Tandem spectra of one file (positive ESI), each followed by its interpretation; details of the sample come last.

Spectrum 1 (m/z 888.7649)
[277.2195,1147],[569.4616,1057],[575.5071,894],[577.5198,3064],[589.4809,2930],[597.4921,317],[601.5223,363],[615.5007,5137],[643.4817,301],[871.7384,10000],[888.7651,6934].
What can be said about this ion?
Fragments: 871.7384 C55H99O7+, 615.5007 C39H67O5+, 577.5198 C37H69O4+. C55H102NO7+; most likely C55H98O7 as [M+NH4]+. No structure assigned. Confidence 0.99. tR 9.4 min.

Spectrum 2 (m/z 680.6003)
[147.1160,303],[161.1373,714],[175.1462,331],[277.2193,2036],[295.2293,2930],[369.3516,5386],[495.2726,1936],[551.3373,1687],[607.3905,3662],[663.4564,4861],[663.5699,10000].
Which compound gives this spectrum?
Assigned ions: 663.5699 C45H75O3+, 369.3516 C27H45+. The ion is C45H78NO3+. Confidence 1.00. tR 9.5 min.

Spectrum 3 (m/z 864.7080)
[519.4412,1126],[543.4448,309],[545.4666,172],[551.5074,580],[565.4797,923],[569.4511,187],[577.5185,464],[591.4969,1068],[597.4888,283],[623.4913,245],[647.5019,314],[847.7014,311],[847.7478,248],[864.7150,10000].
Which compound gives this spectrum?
Peaks explained: 647.5019 C43H67O4+, 597.4888 C39H65O4+, 591.4969 C37H67O5+, 577.5185 C37H69O4+, 519.4412 C33H59O4+. The ion is C55H94NO6+. Confidence 0.99. tR 9.5 min.

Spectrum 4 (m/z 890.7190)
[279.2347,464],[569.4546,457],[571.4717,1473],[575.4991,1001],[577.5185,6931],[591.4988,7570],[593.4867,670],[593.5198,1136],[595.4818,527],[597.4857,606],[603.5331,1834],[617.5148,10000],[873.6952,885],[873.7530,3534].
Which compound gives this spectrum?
Fragments: 873.6952 C57H93O6+, 617.5148 C39H69O5+, 603.5331 C39H71O4+, 591.4988 C37H67O5+, 577.5185 C37H69O4+, 571.4717 C37H63O4+. Ion formula probably C57H96NO6+. tR 9.5 min.

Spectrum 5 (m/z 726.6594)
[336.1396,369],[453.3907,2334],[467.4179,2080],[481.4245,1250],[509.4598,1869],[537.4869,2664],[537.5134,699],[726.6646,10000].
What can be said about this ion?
The ion is C44H88NO6+. Confidence 1.00. tR 9.5 min.

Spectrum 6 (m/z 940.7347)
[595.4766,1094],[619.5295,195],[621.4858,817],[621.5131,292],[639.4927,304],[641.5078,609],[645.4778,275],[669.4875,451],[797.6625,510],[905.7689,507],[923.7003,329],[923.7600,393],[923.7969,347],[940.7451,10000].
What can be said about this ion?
Assigned ions: 669.4875 C45H65O4+, 621.4858 C41H65O4+, 619.5295 C39H71O5+. The ion is C61H98NO6+. Confidence 0.90. tR 9.6 min.

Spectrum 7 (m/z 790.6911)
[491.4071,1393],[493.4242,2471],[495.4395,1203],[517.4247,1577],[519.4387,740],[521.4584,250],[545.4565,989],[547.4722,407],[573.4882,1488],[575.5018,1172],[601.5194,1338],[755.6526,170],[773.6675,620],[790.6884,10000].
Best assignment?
Main product ions: 573.4882 C37H65O4+, 517.4247 C33H57O4+, 493.4242 C31H57O4+, 491.4071 C31H55O4+. [M+NH4]+ of TG 46:3, C49H88O6 (rule-based lipid annotation). tR 9.6 min.

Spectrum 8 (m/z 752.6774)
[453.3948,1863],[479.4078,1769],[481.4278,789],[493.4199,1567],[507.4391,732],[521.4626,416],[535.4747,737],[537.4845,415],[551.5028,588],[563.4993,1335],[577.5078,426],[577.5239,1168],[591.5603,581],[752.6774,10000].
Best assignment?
The ion is C46H90NO6+. Confidence 1.00. tR 9.7 min.

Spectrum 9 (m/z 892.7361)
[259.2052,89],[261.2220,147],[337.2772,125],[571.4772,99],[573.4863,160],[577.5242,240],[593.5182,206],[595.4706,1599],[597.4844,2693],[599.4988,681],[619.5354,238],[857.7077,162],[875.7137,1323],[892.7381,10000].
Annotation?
triacylglycerol; TG 54:8; C57H94O6; [M+NH4]+. tR 9.7 min.

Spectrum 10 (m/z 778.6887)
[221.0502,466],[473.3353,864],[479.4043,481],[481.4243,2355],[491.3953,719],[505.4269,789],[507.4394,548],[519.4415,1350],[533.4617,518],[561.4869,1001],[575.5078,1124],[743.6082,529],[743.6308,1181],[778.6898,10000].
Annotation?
Fragment formulas: 519.4415 C33H59O4+, 481.4243 C30H57O4+. The ion is C48H92NO6+. Confidence 1.00. tR 9.7 min.

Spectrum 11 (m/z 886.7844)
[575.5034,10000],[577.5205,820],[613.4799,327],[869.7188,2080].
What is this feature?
Fragments: 577.5205 C37H69O4+, 575.5034 C37H67O4+. C56H104NO6+; most likely C56H100O6 as [M+NH4]+. No structure assigned. Confidence 0.99. tR 9.7 min.

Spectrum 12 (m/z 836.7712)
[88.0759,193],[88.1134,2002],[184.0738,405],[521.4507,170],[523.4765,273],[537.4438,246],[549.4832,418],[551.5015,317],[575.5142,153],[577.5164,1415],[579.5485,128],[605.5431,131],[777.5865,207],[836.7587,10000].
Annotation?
Peaks explained: 577.5164 C37H69O4+, 551.5015 C35H67O4+, 523.4765 C33H63O4+, 88.0759 C4H10NO+. Level 4: C52H102NO6+. tR 9.8 min.

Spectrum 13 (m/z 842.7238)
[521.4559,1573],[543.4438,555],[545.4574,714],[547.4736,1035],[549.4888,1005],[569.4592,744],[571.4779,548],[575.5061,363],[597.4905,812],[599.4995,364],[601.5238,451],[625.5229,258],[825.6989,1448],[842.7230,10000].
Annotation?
Fragments: 825.6989 C53H93O6+, 547.4736 C35H63O4+, 521.4559 C33H61O4+. The ion is C53H96NO6+. Confidence 0.98. tR 9.8 min.

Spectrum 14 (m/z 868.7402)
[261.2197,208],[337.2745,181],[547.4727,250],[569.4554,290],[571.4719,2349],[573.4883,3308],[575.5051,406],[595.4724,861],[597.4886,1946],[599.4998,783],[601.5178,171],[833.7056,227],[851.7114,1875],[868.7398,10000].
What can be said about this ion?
Fragment formulas: 851.7114 C55H95O6+, 597.4886 C39H65O4+, 595.4724 C39H63O4+, 575.5051 C37H67O4+, 573.4883 C37H65O4+, 571.4719 C37H63O4+. Lipid: TG 52:6 (C55H94O6, [M+NH4]+). tR 9.8 min.

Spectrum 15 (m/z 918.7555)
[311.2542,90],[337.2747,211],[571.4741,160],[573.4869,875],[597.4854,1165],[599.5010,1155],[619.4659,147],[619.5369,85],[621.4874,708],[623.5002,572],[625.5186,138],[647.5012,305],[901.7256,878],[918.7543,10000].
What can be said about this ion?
Lipid: TG 56:9 (C59H96O6, [M+NH4]+). tR 9.8 min.

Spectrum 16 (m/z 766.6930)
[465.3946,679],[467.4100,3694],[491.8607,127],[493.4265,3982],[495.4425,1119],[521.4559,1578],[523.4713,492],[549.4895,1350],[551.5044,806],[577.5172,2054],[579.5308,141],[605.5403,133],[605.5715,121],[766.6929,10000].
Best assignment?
Level 3: TG 44:1 | C47H88O6 | [M+NH4]+. tR 9.8 min.

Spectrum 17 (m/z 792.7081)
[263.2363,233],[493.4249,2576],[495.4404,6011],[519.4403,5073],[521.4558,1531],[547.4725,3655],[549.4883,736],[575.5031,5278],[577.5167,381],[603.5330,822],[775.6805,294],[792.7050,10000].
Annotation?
Fragments: 575.5031 C37H67O4+, 519.4403 C33H59O4+, 495.4404 C31H59O4+. Lipid: TG 46:2 (C49H90O6, [M+NH4]+). Sum composition; the individual chains are not resolved. tR 9.8 min.

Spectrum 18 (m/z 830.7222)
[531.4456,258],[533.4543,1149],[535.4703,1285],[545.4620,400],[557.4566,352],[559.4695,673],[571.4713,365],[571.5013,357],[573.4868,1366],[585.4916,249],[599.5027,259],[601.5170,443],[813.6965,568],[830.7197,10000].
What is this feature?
Assigned ions: 573.4868 C37H65O4+, 535.4703 C34H63O4+. triacylglycerol; TG 49:4; C52H92O6; [M+NH4]+. tR 9.8 min.

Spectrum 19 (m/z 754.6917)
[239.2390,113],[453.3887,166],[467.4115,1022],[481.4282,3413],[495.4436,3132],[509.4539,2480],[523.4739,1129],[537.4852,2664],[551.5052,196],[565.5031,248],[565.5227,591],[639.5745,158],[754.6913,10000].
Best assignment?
Fragments: 537.4852 C34H65O4+, 495.4436 C31H59O4+, 481.4282 C30H57O4+. Lipid: TG 43:0 (C46H88O6, [M+NH4]+). Sum composition; the individual chains are not resolved. tR 9.9 min.

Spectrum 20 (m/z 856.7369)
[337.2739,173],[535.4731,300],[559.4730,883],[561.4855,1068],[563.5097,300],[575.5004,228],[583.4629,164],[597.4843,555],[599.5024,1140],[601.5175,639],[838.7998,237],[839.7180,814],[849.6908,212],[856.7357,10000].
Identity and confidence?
Main product ions: 599.5024 C39H67O4+, 561.4855 C36H65O4+. The ion is C54H98NO6+. Confidence 1.00. tR 9.9 min.

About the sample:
Method: positive mode
Run type: pooled QC
Study: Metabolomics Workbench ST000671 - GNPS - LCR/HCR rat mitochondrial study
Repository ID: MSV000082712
